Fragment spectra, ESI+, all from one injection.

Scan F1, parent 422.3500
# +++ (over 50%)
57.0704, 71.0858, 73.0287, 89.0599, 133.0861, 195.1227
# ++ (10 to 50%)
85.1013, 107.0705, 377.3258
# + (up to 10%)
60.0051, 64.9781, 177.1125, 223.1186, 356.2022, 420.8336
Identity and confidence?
Likely formula C22H44O6 ([M+NH4]+, ion C22H48NO6+). Eluted at 7.6 min.
Possible structures for C22H44O6 [M+NH4]+ (probability): 0.20 CCCCCCCCCCCCCOCCOCCOCCOCCOC=O (in silico); 0.80 other

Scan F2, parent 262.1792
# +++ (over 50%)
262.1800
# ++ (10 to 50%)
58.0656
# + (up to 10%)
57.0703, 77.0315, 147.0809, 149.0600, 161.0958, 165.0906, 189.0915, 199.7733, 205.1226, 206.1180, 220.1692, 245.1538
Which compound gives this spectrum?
Composition C16H24NO2+; not identified further. Eluted at 7.6 min.

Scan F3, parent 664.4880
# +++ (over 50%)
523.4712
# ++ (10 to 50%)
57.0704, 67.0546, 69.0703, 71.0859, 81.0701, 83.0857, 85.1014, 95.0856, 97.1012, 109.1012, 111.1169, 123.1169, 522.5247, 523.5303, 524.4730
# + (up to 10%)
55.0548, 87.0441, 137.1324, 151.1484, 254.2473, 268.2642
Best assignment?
PE 30:0, C35H70NO8P, [M+H]+; phosphatidylethanolamine by its class-specific fragments. Eluted at 7.7 min.

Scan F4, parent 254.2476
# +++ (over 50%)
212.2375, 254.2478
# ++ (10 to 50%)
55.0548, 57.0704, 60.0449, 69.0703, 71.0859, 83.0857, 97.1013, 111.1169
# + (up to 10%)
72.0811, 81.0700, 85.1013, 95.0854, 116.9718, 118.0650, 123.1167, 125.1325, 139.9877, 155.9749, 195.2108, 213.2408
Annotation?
Likely formula C16H31NO ([M+H]+, ion C16H32NO+). Eluted at 7.7 min.

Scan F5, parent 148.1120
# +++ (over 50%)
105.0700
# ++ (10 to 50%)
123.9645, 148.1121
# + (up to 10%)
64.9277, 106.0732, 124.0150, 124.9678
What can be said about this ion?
Composition C10H14N+; not identified further. Eluted at 7.8 min.

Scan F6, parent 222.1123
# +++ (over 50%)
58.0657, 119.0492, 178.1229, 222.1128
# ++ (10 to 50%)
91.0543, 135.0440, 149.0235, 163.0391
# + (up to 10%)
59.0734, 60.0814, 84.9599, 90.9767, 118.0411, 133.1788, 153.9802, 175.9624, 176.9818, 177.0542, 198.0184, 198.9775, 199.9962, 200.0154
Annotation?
Composition C12H16NO3+; not identified further. Eluted at 8.4 min.
Possible structures for C12H16NO3 [M]+ (probability): 0.10 C[N+](C)(C)CC(=O)c1ccc(C(=O)O)cc1 (in silico); 0.10 C[N+](C)(C)C(C(=O)O)C(=O)c1ccccc1 (in silico); 0.80 other

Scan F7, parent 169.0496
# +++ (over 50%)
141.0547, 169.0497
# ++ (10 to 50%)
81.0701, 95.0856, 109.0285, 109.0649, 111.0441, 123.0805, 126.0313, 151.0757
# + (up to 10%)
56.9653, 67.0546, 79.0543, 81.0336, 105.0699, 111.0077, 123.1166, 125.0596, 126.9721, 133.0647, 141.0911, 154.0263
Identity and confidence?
Composition C8H9O4+; not identified further. Eluted at 8.5 min.

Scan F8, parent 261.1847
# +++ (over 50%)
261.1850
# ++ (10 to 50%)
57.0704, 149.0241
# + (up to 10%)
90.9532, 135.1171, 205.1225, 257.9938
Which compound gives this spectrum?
Composition C17H25O2+; not identified further. Eluted at 8.6 min.
Possible structures for C17H24O2 [M+H]+ (probability): 0.06 1-(3,5-ditert-butyl-4-hydroxyphenyl)prop-2-en-1-one, C=CC(=O)c1cc(C(C)(C)C)c(O)c(C(C)(C)C)c1; 0.03 6,8-ditert-butyl-3,4-dihydrochromen-2-one, CC(C)(C)c1cc2c(c(C(C)(C)C)c1)OC(=O)CC2; 0.03 CC(=O)c1cc(C(C)(C)C)c(C=O)c(C(C)(C)C)c1 (in silico); 0.88 other

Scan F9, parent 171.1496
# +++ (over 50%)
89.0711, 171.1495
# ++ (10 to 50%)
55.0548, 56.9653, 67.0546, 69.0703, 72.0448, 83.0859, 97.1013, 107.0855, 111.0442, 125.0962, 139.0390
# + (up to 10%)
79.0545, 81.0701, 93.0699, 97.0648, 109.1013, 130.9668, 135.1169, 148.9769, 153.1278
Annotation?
Likely formula C9H18N2O ([M+H]+, ion C9H19N2O+). Eluted at 8.9 min.
Possible structures for C9H18N2O [M+H]+ (probability): 0.44 3-Cyclohexyl-1,1-dimethylurea, CN(C)C(=O)NC1CCCCC1; 0.56 other

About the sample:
Source: Homo sapiens
Mass spectrometer: Q Exactive
Preparation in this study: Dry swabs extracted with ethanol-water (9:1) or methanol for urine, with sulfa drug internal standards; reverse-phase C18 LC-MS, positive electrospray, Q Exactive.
Material: oral cavity
Clinical group: healthy
Method: C18 positive ESI, Q Exactive
Extract: ethanol-water (9:1)
Data set: Amerindians UrbanizationGradient
